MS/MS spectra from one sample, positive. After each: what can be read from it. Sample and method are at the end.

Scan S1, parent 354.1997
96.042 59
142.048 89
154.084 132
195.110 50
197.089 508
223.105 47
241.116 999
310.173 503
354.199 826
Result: Fragments: 310.173 C13H25N3NaO4+, 241.116 C9H18N2NaO4+, 197.089 C7H14N2NaO3+. Ion C15H29N3NaO5+, likely [M+Na]+ of C15H29N3O5; structure open. RT = 2.9 min

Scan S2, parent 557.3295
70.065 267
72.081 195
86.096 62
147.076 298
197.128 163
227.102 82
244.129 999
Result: Main product ions: 244.129 C10H18N3O4+, 147.076 C5H11N2O3+, 70.065 C4H8N+. Composition C25H45N6O8+; not identified further. Likely class: Polypeptides. RT = 2.9 min

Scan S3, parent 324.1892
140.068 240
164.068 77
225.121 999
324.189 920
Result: Peaks explained: 225.121 C9H18N2NaO3+, 164.068 C7H11NNaO2+, 140.068 C5H11NNaO2+. Ion C14H27N3NaO4+, likely [M+Na]+ of C14H27N3O4; structure open. RT = 2.9 min.
Structure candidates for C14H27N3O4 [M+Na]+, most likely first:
Leu-Ala-Val, CC(C)CC(N)C(=O)NC(C)C(=O)NC(C(=O)O)C(C)C (0.08)
Ile-Ala-Val, CCC(C)C(N)C(=O)NC(C)C(=O)NC(C(=O)O)C(C)C (0.07)
Ala-Leu-Val, CC(C)CC(NC(=O)C(C)N)C(=O)NC(C(=O)O)C(C)C (0.06)
Ala-Ile-Val, CCC(C)C(NC(=O)C(C)N)C(=O)NC(C(=O)O)C(C)C (0.05)
something else (0.74)

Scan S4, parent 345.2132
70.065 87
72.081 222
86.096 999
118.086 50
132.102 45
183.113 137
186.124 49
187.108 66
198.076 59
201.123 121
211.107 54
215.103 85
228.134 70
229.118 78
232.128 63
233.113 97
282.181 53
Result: Fragment formulas: 183.113 C9H15N2O2+, 86.096 C5H12N+, 72.081 C4H10N+. Ion C15H29N4O5+, likely [M+H]+ of C15H28N4O5; structure open. RT = 2.9 min.
Structure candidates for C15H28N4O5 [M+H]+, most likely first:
Ile-Asn-Val, CCC(C)C(N)C(=O)NC(CC(N)=O)C(=O)NC(C(=O)O)C(C)C (0.19)
Leu-Asn-Val, CC(C)CC(N)C(=O)NC(CC(N)=O)C(=O)NC(C(=O)O)C(C)C (0.08)
something else (0.73)

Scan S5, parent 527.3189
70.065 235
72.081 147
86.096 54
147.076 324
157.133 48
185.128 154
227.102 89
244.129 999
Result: Composition C24H43N6O7+; not identified further. Likely class: Polypeptides. RT = 2.8 min

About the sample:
Organism listed for the study: Mammalia
Mass spectrometer: Q Exactive
Method: LC-MS/MS, Q Exactive, DDA
Extract: 50% methanol
Material: in vitro digested food
Title: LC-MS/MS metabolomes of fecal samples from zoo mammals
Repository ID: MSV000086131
